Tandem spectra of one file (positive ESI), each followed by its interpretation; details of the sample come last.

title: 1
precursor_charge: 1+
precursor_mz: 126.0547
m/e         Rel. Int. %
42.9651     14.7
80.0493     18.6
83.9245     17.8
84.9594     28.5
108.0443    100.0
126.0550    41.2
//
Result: Ion formula C6H8NO2+; adduct and structure open. Possibly formed in the source. Estimated probability 0.99. Retention 11.9 min. Collision energy 50.
Peaks: 126.0550 precursor; 108.0443 C6H6NO+ (H2O lost); 80.0493 C5H6N+ (CH2O2 lost)

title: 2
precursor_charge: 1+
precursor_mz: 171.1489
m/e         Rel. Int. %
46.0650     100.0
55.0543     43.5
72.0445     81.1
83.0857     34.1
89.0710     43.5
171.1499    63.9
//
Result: Best structure, with high confidence: 3-Cyclohexyl-1,1-dimethylurea, CN(C)C(=O)NC1CCCCC1 (C9H18N2O, [M+H]+). Estimated probability 0.92. Retention 11.9 min. Collision energy 50.
Structure candidates for C9H18N2O [M+H]+, most likely first: 92% 3-Cyclohexyl-1,1-dimethylurea, CN(C)C(=O)NC1CCCCC1; 8% other
Peaks: 171.1499 precursor; 89.0710 C3H9N2O+ (C6H10 lost); 83.0857 C6H11+ (*C1CCCCC1); 72.0445 C3H6NO+ (C6H13N lost); 55.0543 C4H7+; 46.0650 C2H8N+

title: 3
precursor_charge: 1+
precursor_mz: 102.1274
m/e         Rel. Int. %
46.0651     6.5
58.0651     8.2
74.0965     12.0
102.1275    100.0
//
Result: Ion formula C6H16N+; adduct and structure open. Likely class: Organonitrogen compounds. Possibly formed in the source. Estimated probability 1.00. Retention 11.9 min. Collision energy 50.
Peaks: 102.1275 precursor; 74.0965 C4H12N+ (C2H4 lost); 58.0651 C3H8N+ (C3H8 lost); 46.0651 C2H8N+ (C4H8 lost)

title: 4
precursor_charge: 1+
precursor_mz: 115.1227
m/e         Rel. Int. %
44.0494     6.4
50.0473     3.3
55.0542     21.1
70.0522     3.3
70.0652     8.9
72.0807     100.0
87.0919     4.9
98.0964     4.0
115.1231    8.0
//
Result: C6H15N2+; most likely C6H14N2 as [M+H]+. No structure assigned. Estimated probability 0.74. Retention 12.0 min. Collision energy 50.
Structure candidates for C6H14N2 [M+H]+, most likely first: 5% 2,4,5-trimethylimidazolidine, CC1NC(C)C(C)N1; 4% 2-methyl-1,3-diazepane, CC1NCCCCN1; 4% N'-ethenylbutane-1,4-diamine, C=CNCCCCN; 3% 2-(aziridin-1-yl)-2-methylpropan-1-amine, CC(C)(CN)N1CC1; 84% other
Peaks: 115.1231 precursor; 87.0919 C4H11N2+ (C2H4 lost); 72.0807 C4H10N+ (C2H5N lost); 70.0652 C4H8N+ (C2H7N lost); 55.0542 C4H7+ (C2H8N2 lost); 44.0494 C2H6N+ (C4H9N lost)

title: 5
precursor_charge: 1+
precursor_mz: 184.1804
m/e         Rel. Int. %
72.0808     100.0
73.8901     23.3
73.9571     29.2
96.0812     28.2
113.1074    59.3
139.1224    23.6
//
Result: Ion formula C10H22N3+; adduct and structure open. Estimated probability 1.00. Retention 11.9 min. Collision energy 50.
Peaks: 139.1224 C8H15N2+ (C2H7N lost); 113.1074 C6H13N2+ (C4H9N lost); 96.0812 C6H10N+ (C4H12N2 lost); 72.0808 C4H10N+

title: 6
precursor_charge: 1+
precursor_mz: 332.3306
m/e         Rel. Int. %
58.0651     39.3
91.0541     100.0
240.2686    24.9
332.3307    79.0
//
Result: Benzyl-dimethyl-tetradecylammonium, CCCCCCCCCCCCCC[N+](C)(C)Cc1ccccc1 or a close isomer (C23H42N, [M]+). Likely class: Benzene and substituted derivatives. Estimated probability 0.97. Retention 12.0 min. Collision energy 50.
Structure candidates for C23H42N [M]+, most likely first: 97% Benzyl-dimethyl-tetradecylammonium, CCCCCCCCCCCCCC[N+](C)(C)Cc1ccccc1; 3% other
Peaks: 332.3307 precursor; 240.2686 C16H34N+ (C7H8 lost); 91.0541 C7H7+; 58.0651 C3H8N+

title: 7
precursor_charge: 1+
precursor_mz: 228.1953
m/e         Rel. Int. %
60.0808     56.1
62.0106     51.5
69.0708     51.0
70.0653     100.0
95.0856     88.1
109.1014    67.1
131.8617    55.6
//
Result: Ion formula C13H26NO2+; adduct and structure open. Estimated probability 0.95. Retention 12.0 min. Collision energy 50.
Peaks: 109.1014 C8H13+; 95.0856 C7H11+; 70.0653 C4H8N+; 69.0708 C5H9+; 60.0808 C3H10N+

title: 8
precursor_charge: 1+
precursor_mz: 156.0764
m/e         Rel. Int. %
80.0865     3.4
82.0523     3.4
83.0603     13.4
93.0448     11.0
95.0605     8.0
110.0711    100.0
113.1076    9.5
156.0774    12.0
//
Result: Neutral formula C6H9N3O2 ([M+H]+); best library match histidine, SMILES NC(Cc1cnc[nH]1)C(=O)O. Retention 11.9 min. Collision energy 50.
Peaks: 156.0774 precursor; 110.0711 C5H8N3+ histidine immonium; 95.0605 C5H7N2+ (CH3NO2 lost); 93.0448 C5H5N2+ (CH5NO2 lost); 83.0603 C4H7N2+ (*Cc1cnc[nH]1)

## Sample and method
Organism or sample type: Homo sapiens (uninfected)
Acquired on: Thermo Orbitrap Exploris 240
Run details: dose: 41 µM; time: 12 h; health: uninfected; material: red blood cells; chromatography: HILIC; Atlantis Premier BEH Z-HILIC (100 x 2.1mm, 1.7um)
Dataset: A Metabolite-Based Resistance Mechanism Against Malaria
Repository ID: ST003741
